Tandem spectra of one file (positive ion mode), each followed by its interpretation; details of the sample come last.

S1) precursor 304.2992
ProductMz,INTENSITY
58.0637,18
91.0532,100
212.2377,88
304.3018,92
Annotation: [M]+ of C21H38N: Benzododecinium, CCCCCCCCCCCC[N+](C)(C)Cc1ccccc1, or an isomer much like it. (p = 0.96). tR 2.1 min.
Peak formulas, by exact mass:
- 58.0637 C3H8N+
- 91.0532 C7H7+
- 212.2377 C14H30N+
- 304.3018 precursor
Chance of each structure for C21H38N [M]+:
- 0.96 Benzododecinium, CCCCCCCCCCCC[N+](C)(C)Cc1ccccc1
- 0.04 none of these

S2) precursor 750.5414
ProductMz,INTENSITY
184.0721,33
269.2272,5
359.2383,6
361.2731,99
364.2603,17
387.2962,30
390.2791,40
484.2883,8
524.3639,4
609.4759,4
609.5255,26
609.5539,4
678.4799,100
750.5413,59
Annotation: Composition C43H77NO7P+; not identified further. (p = 0.98). tR 2.1 min.
Peak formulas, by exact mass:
- 184.0721 C5H15NO4P+
- 269.2272 C20H29+
- 361.2731 C23H37O3+
- 609.5255 C41H69O3+
- 678.4799 C39H69NO6P+
- 750.5413 precursor

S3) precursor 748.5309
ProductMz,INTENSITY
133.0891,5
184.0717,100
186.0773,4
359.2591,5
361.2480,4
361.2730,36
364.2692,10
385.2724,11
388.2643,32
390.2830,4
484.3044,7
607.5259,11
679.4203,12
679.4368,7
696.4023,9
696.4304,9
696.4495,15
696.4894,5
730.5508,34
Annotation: No confident match or formula. tR 2.1 min.

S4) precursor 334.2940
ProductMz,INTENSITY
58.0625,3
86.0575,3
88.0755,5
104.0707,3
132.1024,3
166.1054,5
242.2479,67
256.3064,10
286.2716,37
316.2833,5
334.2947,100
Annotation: Likely formula C18H39NO4 ([M+H]+, ion C18H40NO4+). Likely class: Organonitrogen compounds. (p = 0.93). tR 2.1 min.
Peak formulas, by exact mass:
- 88.0755 C4H10NO+
- 104.0707 C4H10NO2+
- 132.1024 C6H14NO2+
- 166.1054 C6H16NO4+
- 242.2479 C15H32NO+
- 286.2716 C17H36NO2+
- 316.2833 C18H38NO3+
- 334.2947 precursor
Chance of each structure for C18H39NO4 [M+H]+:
- 0.12 CCCCCCCCCCCC[N+]([O-])(CCO)CCOCCO (in silico)
- 0.11 3-[2,3-dihydroxypropyl(dodecyl)amino]propane-1,2-diol, CCCCCCCCCCCCN(CC(O)CO)CC(O)CO
- 0.77 none of these

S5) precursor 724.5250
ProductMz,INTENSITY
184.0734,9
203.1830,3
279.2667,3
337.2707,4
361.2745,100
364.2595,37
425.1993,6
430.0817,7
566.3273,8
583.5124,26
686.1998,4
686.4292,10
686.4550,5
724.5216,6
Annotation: Composition C41H75NO7P+; not identified further. (p = 1.00). tR 2.1 min.
Peak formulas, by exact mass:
- 361.2745 C23H37O3+
- 724.5216 precursor

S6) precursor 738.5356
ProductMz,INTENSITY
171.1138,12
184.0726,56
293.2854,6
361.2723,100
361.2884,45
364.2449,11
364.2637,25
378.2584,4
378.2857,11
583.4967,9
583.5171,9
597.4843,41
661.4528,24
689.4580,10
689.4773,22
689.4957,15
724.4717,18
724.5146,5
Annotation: Level 3: PC O-34:5 | C42H76NO7P | [M+H]+. tR 2.1 min.
Peak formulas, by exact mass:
- 184.0726 C5H15NO4P+
- 293.2854 C20H37O+
- 361.2723 C23H37O3+
- 364.2449 C21H34NO4+
- 583.5171 C36H72O3P+
- 661.4528 C39H66O6P+
- 689.4957 C41H70O6P+

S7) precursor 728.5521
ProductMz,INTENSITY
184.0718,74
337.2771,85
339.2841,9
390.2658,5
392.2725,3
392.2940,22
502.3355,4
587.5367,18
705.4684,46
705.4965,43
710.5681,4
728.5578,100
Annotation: Composition C41H79NO7P+; not identified further. (p = 0.98). tR 2.2 min.
Peak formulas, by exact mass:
- 184.0718 C5H15NO4P+
- 587.5367 C39H71O3+
- 728.5578 precursor

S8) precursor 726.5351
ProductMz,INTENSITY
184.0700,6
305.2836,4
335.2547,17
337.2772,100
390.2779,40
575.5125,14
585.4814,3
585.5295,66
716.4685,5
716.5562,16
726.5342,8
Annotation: Composition C41H77NO7P+; not identified further. (p = 0.99). tR 2.2 min.
Peak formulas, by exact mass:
- 335.2547 C21H35O3+
- 575.5125 C34H72O4P+
- 726.5342 precursor

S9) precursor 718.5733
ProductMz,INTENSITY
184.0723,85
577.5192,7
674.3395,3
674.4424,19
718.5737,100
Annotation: Lipid: PC O-32:1 (C40H80NO7P, [M+H]+). tR 2.2 min.
Peak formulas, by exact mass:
- 184.0723 C5H15NO4P+
- 577.5192 C37H69O4+
- 718.5737 precursor

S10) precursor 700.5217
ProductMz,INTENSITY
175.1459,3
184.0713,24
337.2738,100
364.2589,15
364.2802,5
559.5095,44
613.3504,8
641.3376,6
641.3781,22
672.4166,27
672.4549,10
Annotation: Composition C39H75NO7P+; not identified further. (p = 0.98). tR 2.2 min.
Peak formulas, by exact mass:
- 184.0713 C5H15NO4P+
- 337.2738 C21H37O3+
- 559.5095 C37H67O3+

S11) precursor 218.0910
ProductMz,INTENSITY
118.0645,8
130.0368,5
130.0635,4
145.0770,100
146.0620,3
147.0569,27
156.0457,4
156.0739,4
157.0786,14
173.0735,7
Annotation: Composition C11H12N3O2+; not identified further. Another ion of the same compound would help confirm this. (p = 0.96). tR 2.2 min.
Peak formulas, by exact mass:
- 118.0645 C8H8N+
- 145.0770 C9H9N2+

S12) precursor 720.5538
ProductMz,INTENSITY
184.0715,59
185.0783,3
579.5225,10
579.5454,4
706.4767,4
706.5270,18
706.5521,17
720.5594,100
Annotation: [M+H]+ of PC 31:0, C39H78NO8P (rule-based lipid annotation). tR 2.2 min.
Peak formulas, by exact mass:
- 184.0715 C5H15NO4P+
- 185.0783 C9H13O4+
- 706.5270 C38H77NO8P+

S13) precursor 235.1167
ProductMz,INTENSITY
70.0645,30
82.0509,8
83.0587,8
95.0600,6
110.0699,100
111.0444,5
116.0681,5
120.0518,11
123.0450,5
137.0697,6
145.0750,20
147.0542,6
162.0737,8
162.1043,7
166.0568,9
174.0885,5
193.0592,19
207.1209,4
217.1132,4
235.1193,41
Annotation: Composition C11H15N4O2+; not identified further. (p = 1.00). tR 2.3 min.
Peak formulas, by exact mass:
- 70.0645 C4H8N+
- 83.0587 C4H7N2+
- 95.0600 C5H7N2+
- 110.0699 C5H8N3+
- 111.0444 C6H7O2+
- 123.0450 C7H7O2+
- 137.0697 C7H9N2O+
- 145.0750 C9H9N2+
- 147.0542 C8H7N2O+
- 207.1209 C10H15N4O+
- 235.1193 precursor

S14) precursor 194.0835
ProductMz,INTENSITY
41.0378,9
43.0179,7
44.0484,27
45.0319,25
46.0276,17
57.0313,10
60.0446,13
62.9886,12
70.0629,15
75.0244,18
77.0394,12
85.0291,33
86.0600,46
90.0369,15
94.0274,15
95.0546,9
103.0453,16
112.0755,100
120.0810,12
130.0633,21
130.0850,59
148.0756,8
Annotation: Likely formula C7H15NO3S ([M+H]+, ion C7H16NO3S+). (p = 0.74). tR 2.3 min.
Peak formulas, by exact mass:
- 41.0378 C3H5+
- 43.0179 C2H3O+
- 44.0484 C2H6N+
- 45.0319 C2H5O+
- 46.0276 CH4NO+
- 60.0446 C2H6NO+
- 62.9886 CH3OS+
- 77.0394 C6H5+
- 85.0291 C4H5O2+
- 86.0600 C4H8NO+
- 90.0369 C3H8NS+
- 94.0274 C5H4NO+
- 112.0755 C6H10NO+
- 130.0850 C6H12NO2+

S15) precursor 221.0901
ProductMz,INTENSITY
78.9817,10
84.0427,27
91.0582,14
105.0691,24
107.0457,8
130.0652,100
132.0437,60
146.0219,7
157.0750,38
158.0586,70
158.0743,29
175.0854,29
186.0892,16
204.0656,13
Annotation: Likely formula C11H12N2O3 ([M+H]+, ion C11H13N2O3+). (p = 0.95). tR 2.3 min.
Peak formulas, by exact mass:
- 84.0427 C4H6NO+
- 105.0691 C8H9+
- 107.0457 C2H7N2O3+
- 130.0652 C9H8N+
- 132.0437 C8H6NO+
- 157.0750 C10H9N2+
- 158.0586 C10H8NO+
- 175.0854 C10H11N2O+
- 204.0656 C11H10NO3+
Chance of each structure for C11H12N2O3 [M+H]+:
- 0.47 Oxindolylalanine, NC(CC1C(=O)Nc2ccccc21)C(=O)O
- 0.07 O=C(O)C1CC2c3ccccc3NOC2N1
- 0.04 O=C(O)C1CC2(O)c3ccccc3NC2N1
- 0.04 O=C(O)C1NC2Nc3ccccc3C2C1O
- 0.38 none of these

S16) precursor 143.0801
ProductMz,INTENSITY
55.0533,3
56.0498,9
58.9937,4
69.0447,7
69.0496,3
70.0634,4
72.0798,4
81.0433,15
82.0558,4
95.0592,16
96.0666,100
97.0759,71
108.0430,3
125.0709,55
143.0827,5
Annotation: Best ion formula, uncertain: C6H11N2O2+. (p = 0.86). tR 2.3 min.
Peak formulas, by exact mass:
- 56.0498 C3H6N+
- 69.0447 C3H5N2+
- 70.0634 C4H8N+
- 81.0433 C4H5N2+
- 95.0592 C5H7N2+
- 97.0759 C5H9N2+
- 125.0709 C6H9N2O+
- 143.0827 precursor

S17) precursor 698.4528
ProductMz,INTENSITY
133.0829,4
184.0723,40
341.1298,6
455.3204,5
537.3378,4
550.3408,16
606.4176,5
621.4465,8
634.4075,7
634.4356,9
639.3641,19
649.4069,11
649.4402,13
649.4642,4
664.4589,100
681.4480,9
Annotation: No confident match or formula. tR 2.3 min.

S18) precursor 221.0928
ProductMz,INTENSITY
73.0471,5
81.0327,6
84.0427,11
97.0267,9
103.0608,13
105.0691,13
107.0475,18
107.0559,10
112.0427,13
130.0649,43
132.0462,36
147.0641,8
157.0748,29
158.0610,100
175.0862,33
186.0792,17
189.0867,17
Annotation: Likely formula C11H12N2O3 ([M+H]+, ion C11H13N2O3+). (p = 0.93). tR 2.3 min.
Peak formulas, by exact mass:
- 81.0327 C5H5O+
- 84.0427 C4H6NO+
- 97.0267 C5H5O2+
- 105.0691 C8H9+
- 107.0475 C7H7O+
- 130.0649 C9H8N+
- 157.0748 C10H9N2+
- 158.0610 C10H8NO+
- 175.0862 C10H11N2O+
Chance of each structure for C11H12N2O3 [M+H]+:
- 0.47 Oxindolylalanine, NC(CC1C(=O)Nc2ccccc21)C(=O)O
- 0.07 O=C(O)C1CC2c3ccccc3NOC2N1
- 0.04 O=C(O)C1CC2(O)c3ccccc3NC2N1
- 0.04 O=C(O)C1NC2Nc3ccccc3C2C1O
- 0.38 none of these

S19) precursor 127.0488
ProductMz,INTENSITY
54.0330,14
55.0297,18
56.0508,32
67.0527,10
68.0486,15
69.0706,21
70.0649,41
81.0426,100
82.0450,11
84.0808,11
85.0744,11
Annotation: Likely formula C5H6N2O2 ([M+H]+, ion C5H7N2O2+). (p = 0.98). tR 2.3 min.
Peak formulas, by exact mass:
- 54.0330 C3H4N+
- 55.0297 C2H3N2+
- 56.0508 C3H6N+
- 68.0486 C4H6N+
- 81.0426 C4H5N2+
Chance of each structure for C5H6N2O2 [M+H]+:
- 0.47 4-imidazoleacetic acid, O=C(O)Cc1cnc[nH]1
- 0.03 1-methyl-imidazole-2-carboxylic acid, Cn1ccnc1C(=O)O
- 0.50 none of these

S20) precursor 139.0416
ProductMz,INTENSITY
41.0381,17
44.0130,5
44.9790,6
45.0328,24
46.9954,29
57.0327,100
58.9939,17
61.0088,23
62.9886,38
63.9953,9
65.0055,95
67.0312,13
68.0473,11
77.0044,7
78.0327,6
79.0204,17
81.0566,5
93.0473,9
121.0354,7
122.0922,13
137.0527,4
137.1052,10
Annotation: Likely formula C4H10O3S ([M+H]+, ion C4H11O3S+). (p = 0.94). tR 2.4 min.
Peak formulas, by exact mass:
- 41.0381 C3H5+
- 44.9790 CHS+
- 45.0328 C2H5O+
- 46.9954 CH3S+
- 57.0327 C3H5O+
- 58.9939 C2H3S+
- 61.0088 C2H5S+
- 62.9886 CH3OS+
- 65.0055 CH5OS+
- 77.0044 C2H5OS+
- 79.0204 C2H7OS+
Chance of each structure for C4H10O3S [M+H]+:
- 0.08 3-methylsulfinylpropane-1,2-diol, CS(=O)CC(O)CO (in silico)
- 0.05 CC(O)C(O)[S+](C)[O-] (in silico)
- 0.87 none of these

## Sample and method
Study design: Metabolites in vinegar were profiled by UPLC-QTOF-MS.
Preparation in this study: UPLC-QTOF-MS of vinegar, positive mode.
Method: positive mode UPLC-QTOF
Run type: pooled QC
Data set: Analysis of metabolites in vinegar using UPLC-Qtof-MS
